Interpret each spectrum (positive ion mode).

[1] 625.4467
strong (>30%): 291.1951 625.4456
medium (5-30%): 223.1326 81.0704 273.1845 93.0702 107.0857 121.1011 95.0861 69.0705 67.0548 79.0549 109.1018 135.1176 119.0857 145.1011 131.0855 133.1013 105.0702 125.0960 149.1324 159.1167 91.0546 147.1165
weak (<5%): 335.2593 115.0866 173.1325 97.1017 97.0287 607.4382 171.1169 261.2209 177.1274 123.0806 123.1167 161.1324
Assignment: Fragments: 291.1951 C18H27O3+, 273.1845 C18H25O2+, 223.1326 C13H19O3+, 81.0704 C6H9+. Best ion formula, uncertain: C39H61O6+. (p = 0.56). It comes off at 477 s.

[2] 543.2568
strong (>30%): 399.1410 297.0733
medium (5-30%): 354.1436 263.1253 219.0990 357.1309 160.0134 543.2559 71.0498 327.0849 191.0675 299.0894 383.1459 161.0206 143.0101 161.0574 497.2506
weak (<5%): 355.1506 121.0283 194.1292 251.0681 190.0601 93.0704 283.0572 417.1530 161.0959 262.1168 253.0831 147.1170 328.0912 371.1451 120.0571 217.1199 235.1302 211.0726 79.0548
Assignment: Fragments: 399.1410 C20H24NaO7+, 297.0733 C15H14NaO5+. C28H40NaO9+; most likely C28H40O9 as [M+Na]+. No structure assigned. (p = 0.94). It comes off at 482 s.

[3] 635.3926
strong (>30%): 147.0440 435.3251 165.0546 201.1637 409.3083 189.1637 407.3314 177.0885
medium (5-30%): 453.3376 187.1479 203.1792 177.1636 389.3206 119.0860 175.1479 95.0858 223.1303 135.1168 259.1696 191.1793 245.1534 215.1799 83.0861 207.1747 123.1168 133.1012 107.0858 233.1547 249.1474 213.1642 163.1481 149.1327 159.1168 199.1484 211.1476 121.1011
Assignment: C39H55O7+; most likely C39H54O7 as [M+H]+. No structure assigned. (p = 0.97). It comes off at 477 s.

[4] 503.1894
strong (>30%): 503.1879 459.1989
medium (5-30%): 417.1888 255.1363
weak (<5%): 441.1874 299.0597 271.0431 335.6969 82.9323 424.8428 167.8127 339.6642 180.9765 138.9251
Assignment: C24H32NaO10+; most likely C24H32O10 as [M+Na]+. No structure assigned. Likely class: Prenol lipids. (p = 0.97). It comes off at 380 s.

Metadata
Organism: Vitex agnus-castus
Mass spectrometer: Orbitrap Fusion
Sample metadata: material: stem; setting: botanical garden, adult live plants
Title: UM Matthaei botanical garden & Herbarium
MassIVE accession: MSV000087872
